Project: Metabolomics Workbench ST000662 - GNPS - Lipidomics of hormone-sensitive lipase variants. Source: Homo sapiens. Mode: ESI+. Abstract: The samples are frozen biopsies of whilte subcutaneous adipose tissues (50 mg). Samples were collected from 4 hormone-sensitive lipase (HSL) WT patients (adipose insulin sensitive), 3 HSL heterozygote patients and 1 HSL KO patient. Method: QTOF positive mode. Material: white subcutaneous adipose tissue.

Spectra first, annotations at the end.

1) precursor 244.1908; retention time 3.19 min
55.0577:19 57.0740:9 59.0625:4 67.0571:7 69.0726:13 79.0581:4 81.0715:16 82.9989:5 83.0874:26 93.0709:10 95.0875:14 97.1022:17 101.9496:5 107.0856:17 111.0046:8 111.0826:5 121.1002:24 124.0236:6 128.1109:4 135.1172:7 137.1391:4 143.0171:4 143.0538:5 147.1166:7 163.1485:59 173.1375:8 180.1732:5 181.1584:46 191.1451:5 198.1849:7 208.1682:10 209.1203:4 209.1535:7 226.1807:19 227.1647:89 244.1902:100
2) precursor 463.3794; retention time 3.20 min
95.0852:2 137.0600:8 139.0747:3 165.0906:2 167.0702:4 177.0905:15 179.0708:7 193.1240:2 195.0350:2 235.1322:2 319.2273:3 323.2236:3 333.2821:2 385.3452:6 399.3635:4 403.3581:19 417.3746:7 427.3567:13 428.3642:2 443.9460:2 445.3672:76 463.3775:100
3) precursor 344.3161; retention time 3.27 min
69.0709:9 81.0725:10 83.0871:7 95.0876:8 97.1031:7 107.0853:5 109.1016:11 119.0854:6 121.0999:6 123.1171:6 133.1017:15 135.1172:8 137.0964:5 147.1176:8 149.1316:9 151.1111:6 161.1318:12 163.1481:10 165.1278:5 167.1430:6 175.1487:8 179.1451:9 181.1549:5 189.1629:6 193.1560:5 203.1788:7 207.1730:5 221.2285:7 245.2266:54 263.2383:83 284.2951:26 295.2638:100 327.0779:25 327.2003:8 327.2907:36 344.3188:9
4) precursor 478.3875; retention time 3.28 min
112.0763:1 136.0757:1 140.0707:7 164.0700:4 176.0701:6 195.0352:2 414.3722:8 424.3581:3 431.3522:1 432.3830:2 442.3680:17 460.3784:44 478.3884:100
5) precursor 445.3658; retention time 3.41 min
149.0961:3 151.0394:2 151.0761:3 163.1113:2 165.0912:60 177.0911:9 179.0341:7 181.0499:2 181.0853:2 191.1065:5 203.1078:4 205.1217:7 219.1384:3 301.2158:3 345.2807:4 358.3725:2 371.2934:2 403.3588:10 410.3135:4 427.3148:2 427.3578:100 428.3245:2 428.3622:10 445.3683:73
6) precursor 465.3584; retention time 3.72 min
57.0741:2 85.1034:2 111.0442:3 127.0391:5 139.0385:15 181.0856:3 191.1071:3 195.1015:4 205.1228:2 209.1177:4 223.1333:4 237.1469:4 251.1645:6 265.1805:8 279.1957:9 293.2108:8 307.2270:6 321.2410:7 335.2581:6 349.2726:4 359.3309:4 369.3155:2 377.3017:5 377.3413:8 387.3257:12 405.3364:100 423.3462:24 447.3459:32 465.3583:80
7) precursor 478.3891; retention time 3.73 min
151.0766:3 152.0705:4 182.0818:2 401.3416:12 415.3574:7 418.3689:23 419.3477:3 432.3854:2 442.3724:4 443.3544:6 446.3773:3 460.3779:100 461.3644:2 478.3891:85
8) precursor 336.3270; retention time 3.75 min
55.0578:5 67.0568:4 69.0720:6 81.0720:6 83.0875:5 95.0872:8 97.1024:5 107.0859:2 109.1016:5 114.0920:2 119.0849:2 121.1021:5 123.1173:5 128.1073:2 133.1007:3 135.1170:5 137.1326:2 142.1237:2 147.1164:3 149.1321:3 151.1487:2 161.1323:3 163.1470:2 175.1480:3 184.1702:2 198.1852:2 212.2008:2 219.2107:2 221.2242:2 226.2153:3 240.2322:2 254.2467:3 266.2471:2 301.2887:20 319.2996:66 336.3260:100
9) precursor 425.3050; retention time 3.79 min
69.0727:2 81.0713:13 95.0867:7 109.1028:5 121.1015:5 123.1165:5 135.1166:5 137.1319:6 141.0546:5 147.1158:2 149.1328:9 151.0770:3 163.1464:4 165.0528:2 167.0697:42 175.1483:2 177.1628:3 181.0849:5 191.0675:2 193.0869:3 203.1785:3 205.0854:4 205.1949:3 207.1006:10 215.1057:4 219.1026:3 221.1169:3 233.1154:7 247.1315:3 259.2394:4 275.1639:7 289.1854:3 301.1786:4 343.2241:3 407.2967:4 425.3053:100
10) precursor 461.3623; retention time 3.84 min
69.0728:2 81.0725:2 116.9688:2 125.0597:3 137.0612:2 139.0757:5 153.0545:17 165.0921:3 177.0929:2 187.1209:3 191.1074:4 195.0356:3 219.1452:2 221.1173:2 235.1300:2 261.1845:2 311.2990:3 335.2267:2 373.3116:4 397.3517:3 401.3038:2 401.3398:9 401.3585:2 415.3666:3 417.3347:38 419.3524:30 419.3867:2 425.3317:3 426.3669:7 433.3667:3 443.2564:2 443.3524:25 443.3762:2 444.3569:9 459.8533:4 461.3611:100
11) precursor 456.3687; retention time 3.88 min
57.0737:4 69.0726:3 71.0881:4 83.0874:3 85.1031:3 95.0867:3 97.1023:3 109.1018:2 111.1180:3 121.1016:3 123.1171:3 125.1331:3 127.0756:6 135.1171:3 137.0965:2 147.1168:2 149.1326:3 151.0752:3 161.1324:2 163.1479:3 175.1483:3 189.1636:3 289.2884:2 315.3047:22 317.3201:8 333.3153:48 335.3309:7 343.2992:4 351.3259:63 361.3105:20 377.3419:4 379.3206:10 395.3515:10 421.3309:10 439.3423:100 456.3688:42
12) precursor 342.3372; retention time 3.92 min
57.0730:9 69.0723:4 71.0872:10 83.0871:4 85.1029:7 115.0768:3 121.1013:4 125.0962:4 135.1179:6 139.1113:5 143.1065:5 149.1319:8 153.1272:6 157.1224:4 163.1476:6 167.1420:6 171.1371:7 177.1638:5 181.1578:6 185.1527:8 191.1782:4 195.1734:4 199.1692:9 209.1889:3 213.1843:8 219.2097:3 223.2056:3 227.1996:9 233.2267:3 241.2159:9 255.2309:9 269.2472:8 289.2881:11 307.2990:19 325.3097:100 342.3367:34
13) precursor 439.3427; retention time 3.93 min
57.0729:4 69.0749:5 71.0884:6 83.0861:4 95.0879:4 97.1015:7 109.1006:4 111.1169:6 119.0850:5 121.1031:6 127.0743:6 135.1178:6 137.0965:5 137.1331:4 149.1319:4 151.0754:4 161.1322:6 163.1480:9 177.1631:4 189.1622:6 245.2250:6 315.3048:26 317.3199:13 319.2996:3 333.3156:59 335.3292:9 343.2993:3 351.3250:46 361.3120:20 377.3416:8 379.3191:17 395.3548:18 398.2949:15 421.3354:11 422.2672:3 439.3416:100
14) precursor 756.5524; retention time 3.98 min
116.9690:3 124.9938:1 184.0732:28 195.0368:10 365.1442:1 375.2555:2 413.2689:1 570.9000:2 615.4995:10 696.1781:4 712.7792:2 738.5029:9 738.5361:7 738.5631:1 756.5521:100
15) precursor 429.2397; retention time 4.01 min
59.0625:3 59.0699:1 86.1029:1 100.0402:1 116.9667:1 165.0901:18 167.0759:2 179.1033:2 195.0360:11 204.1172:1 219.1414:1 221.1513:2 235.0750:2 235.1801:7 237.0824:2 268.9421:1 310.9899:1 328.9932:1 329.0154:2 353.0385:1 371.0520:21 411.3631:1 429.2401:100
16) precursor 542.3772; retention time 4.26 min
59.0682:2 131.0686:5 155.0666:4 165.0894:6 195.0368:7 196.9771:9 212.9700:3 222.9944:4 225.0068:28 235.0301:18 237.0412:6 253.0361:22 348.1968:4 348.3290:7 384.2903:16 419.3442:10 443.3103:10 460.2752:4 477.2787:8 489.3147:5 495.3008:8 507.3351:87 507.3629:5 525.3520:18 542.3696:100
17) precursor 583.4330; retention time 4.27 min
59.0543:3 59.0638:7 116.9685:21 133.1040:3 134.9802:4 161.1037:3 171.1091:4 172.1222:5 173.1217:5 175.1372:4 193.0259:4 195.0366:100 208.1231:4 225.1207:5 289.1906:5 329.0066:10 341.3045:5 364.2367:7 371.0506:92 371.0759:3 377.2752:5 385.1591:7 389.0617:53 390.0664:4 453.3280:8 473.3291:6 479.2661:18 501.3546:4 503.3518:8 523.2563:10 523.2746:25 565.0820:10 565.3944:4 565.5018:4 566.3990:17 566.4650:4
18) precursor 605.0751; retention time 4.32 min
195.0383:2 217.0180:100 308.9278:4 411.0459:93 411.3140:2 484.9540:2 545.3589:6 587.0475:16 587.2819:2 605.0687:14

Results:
1 (244.1908): Composition C13H26NO3+; not identified further. Class: Fatty Acyls.
Annotated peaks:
- 244.1902 = C13H26NO3+ (precursor)
- 227.1647 = C13H23O3+
- 226.1807 = C13H24NO2+
- 209.1535 = C13H21O2+
- 198.1849 = C12H24NO+
- 181.1584 = C12H21O+
- 163.1485 = C12H19+
- 147.1166 = C11H15+
- 135.1172 = C10H15+
- 107.0856 = C8H11+
- 97.1022 = C7H13+
- 93.0709 = C7H9+
Ranked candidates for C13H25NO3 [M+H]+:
- 13-amino-13-oxotridecanoic acid, NC(=O)CCCCCCCCCCCC(=O)O (in silico) (0.11)
- none of these (0.89)
2 (463.3794): Likely formula C29H50O4 ([M+H]+, ion C29H51O4+).
Annotated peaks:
- 463.3775 = C29H51O4+ (precursor)
- 445.3672 = C29H49O3+
- 427.3567 = C29H47O2+
- 417.3746 = C28H49O2+
- 403.3581 = C27H47O2+
- 399.3635 = C28H47O+
- 385.3452 = C27H45O+
- 323.2236 = C19H31O4+
- 179.0708 = C10H11O3+
- 177.0905 = C11H13O2+
- 167.0702 = C9H11O3+
- 137.0600 = C8H9O2+
Ranked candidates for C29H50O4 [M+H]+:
- CC1=C(C)C(=O)C2(CCC(C)(O)CCCC(C)CCCC(C)CCCC(C)C)OC2(C)C1=O (0.12)
- Alpha-Tocospiro A, CC(=O)C1(O)C(C)=C(C)C(=O)C12CCC(C)(CCCC(C)CCCC(C)CCCC(C)C)O2 (0.11)
- CC1=C(CCC(C)(O)CCCC(C)CCCC(C)CCCC(C)C)C(=O)C2(C)OC2(C)C1=O (0.11)
- CC(=O)C12OC(C)(CCCC(C)CCCC(C)CCCC(C)C)CCC1(O)C(=O)C(C)=C2C (0.05)
- CC1=C2CCC(C)(CCCC(C)CCCC(C)CCCC(C)C)OC23OC3(C)C(C)(O)C1=O (0.03)
- none of these (0.58)
3 (344.3161): Composition C20H42NO3+; not identified further. Class: Fatty Acyls.
Annotated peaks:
- 344.3188 = C20H42NO3+ (precursor)
- 327.2907 = C20H39O3+
- 295.2638 = C19H35O2+
- 284.2951 = C18H38NO+
- 263.2383 = C18H31O+
- 245.2266 = C18H29+
- 189.1629 = C14H21+
- 175.1487 = C13H19+
- 167.1430 = C11H19O+
- 165.1278 = C11H17O+
- 163.1481 = C12H19+
- 161.1318 = C12H17+
- 151.1111 = C10H15O+
- 147.1176 = C11H15+
- 137.0964 = C9H13O+
- 135.1172 = C10H15+
- 133.1017 = C10H13+
- 123.1171 = C9H15+
- 119.0854 = C9H11+
- 109.1016 = C8H13+
- 107.0853 = C8H11+
- 69.0709 = C5H9+
4 (478.3875): Composition C29H52NO4+; not identified further.
Annotated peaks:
- 478.3884 = C29H52NO4+ (precursor)
- 460.3784 = C29H50NO3+
- 442.3680 = C29H48NO2+
- 424.3581 = C29H46NO+
- 414.3722 = C28H48NO+
- 176.0701 = C10H10NO2+
- 164.0700 = C9H10NO2+
- 140.0707 = C7H10NO2+
5 (445.3658): Composition C29H49O3+; not identified further. Class: Prenol lipids.
Annotated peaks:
- 445.3683 = C29H49O3+ (precursor)
- 427.3578 = C29H47O2+
- 403.3588 = C27H47O2+
- 205.1217 = C13H17O2+
- 203.1078 = C13H15O2+
- 191.1065 = C12H15O2+
- 177.0911 = C11H13O2+
- 165.0912 = C10H13O2+
Ranked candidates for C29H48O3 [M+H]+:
- Cc1c(C)c2c(c(C)c1O)CCC(C)(CCCC(C)CCCC(C)CCCC(C)C=O)O2 (in silico) (0.09)
- CC(C)=CCCC(C)CCCC(C)CCCC(C)(O)CCC1=C(C)C(=O)C(C)=C(C)C1=O (0.03)
- none of these (0.88)
6 (465.3584): Precursor ion composition C28H49O5+; no structure assigned.
Annotated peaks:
- 465.3583 = C28H49O5+ (precursor)
- 447.3459 = C28H47O4+
- 423.3462 = C26H47O4+
- 405.3364 = C26H45O3+
- 387.3257 = C26H43O2+
- 377.3413 = C25H45O2+
- 359.3309 = C25H43O+
- 349.2726 = C22H37O3+
- 335.2581 = C21H35O3+
- 321.2410 = C20H33O3+
- 307.2270 = C19H31O3+
- 293.2108 = C18H29O3+
- 279.1957 = C17H27O3+
- 265.1805 = C16H25O3+
- 251.1645 = C15H23O3+
- 139.0385 = C7H7O3+
- 127.0391 = C6H7O3+
7 (478.3891): Ion formula probably C29H52NO4+.
Annotated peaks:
- 478.3891 = C29H52NO4+ (precursor)
- 460.3779 = C29H50NO3+
- 443.3544 = C29H47O3+
- 418.3689 = C27H48NO2+
- 415.3574 = C28H47O2+
- 401.3416 = C27H45O2+
- 152.0705 = C8H10NO2+
8 (336.3270): Composition C22H42NO+; not identified further.
Annotated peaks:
- 336.3260 = C22H42NO+ (precursor)
- 319.2996 = C22H39O+
- 301.2887 = C22H37+
- 254.2467 = C16H32NO+
- 175.1480 = C13H19+
- 161.1323 = C12H17+
- 149.1321 = C11H17+
- 147.1164 = C11H15+
- 135.1170 = C10H15+
- 133.1007 = C10H13+
- 123.1173 = C9H15+
- 121.1021 = C9H13+
- 109.1016 = C8H13+
9 (425.3050): Composition C28H41O3+; not identified further. Class: Prenol lipids.
Annotated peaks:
- 425.3053 = C28H41O3+ (precursor)
- 407.2967 = C28H39O2+
- 301.1786 = C19H25O3+
- 275.1639 = C17H23O3+
- 221.1169 = C13H17O3+
- 219.1026 = C13H15O3+
- 215.1057 = C14H15O2+
- 207.1006 = C12H15O3+
- 205.1949 = C15H25+
- 205.0854 = C12H13O3+
- 203.1785 = C15H23+
- 193.0869 = C11H13O3+
- 175.1483 = C13H19+
- 167.0697 = C9H11O3+
- 149.1328 = C11H17+
- 141.0546 = C7H9O3+
- 137.1319 = C10H17+
- 135.1166 = C10H15+
- 123.1165 = C9H15+
- 121.1015 = C9H13+
Ranked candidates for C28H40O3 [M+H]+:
- COC1=CC(=O)C(C)=C(CC=C(C)CCC=C(C)CCC=C(C)CCC=C(C)C)C1=O (0.26)
- none of these (0.74)
10 (461.3623): Ion formula probably C29H49O4+.
Annotated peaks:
- 461.3611 = C29H49O4+ (precursor)
- 443.3524 = C29H47O3+
- 433.3667 = C28H49O3+
- 419.3524 = C27H47O3+
- 417.3347 = C27H45O3+
- 401.3398 = C27H45O2+
- 401.3038 = C26H41O3+
- 373.3116 = C25H41O2+
- 261.1845 = C17H25O2+
- 221.1173 = C13H17O3+
- 191.1074 = C12H15O2+
- 165.0921 = C10H13O2+
- 153.0545 = C8H9O3+
- 139.0757 = C8H11O2+
- 125.0597 = C7H9O2+
11 (456.3687): Likely formula C26H46O5 ([M+NH4]+, ion C26H50NO5+). Class: Fatty Acyls.
Annotated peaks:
- 456.3688 = C26H50NO5+ (precursor)
- 439.3423 = C26H47O5+
- 421.3309 = C26H45O4+
- 395.3515 = C25H47O3+
- 379.3206 = C24H43O3+
- 361.3105 = C24H41O2+
- 351.3259 = C23H43O2+
- 335.3309 = C23H43O+
- 333.3153 = C23H41O+
- 317.3201 = C23H41+
- 315.3047 = C23H39+
- 127.0756 = C7H11O2+
Ranked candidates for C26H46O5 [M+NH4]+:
- CCCCCCCCCCCCCCCCCC=C1CC(CO)(COC(C)=O)OC1=O (0.46)
- none of these (0.54)
12 (342.3372): Composition C21H44NO2+; not identified further.
Annotated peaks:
- 342.3367 = C21H44NO2+ (precursor)
- 325.3097 = C21H41O2+
- 307.2990 = C21H39O+
- 289.2881 = C21H37+
- 269.2472 = C17H33O2+
- 255.2309 = C16H31O2+
- 241.2159 = C15H29O2+
- 227.1996 = C14H27O2+
- 213.1843 = C13H25O2+
- 199.1692 = C12H23O2+
- 185.1527 = C11H21O2+
- 181.1578 = C12H21O+
- 177.1638 = C13H21+
- 171.1371 = C10H19O2+
- 163.1476 = C12H19+
- 157.1224 = C9H17O2+
- 153.1272 = C10H17O+
- 149.1319 = C11H17+
- 143.1065 = C8H15O2+
- 139.1113 = C9H15O+
- 135.1179 = C10H15+
Ranked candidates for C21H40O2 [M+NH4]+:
- 10-[(1R,2S)-2-octylcyclopropyl]decanoic acid, CCCCCCCCC1CC1CCCCCCCCCC(=O)O (0.10)
- none of these (0.90)
13 (439.3427): Likely formula C26H46O5 ([M+H]+, ion C26H47O5+).
Annotated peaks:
- 439.3416 = C26H47O5+ (precursor)
- 395.3548 = C25H47O3+
- 379.3191 = C24H43O3+
- 377.3416 = C25H45O2+
- 361.3120 = C24H41O2+
- 351.3250 = C23H43O2+
- 343.2993 = C24H39O+
- 333.3156 = C23H41O+
- 319.2996 = C22H39O+
- 317.3199 = C23H41+
- 315.3048 = C23H39+
- 177.1631 = C13H21+
- 163.1480 = C12H19+
- 161.1322 = C12H17+
- 151.0754 = C9H11O2+
- 149.1319 = C11H17+
- 137.1331 = C10H17+
- 137.0965 = C9H13O+
- 135.1178 = C10H15+
- 119.0850 = C9H11+
- 111.1169 = C8H15+
- 109.1006 = C8H13+
- 97.1015 = C7H13+
- 83.0861 = C6H11+
Ranked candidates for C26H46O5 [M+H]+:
- CCCCCCCCCCCCCCCCCC=C1CC(CO)(COC(C)=O)OC1=O (0.46)
- none of these (0.54)
14 (756.5524): [M+H]+ of PC 34:3, C42H78NO8P (rule-based lipid annotation).
Annotated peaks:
- 756.5521 = C42H79NO8P+ (precursor)
- 615.4995 = C39H67O5+
- 184.0732 = C5H15NO4P+
15 (429.2397): Not annotated.
16 (542.3772): No annotation.
17 (583.4330): Unknown.
18 (605.0751): Unassigned.
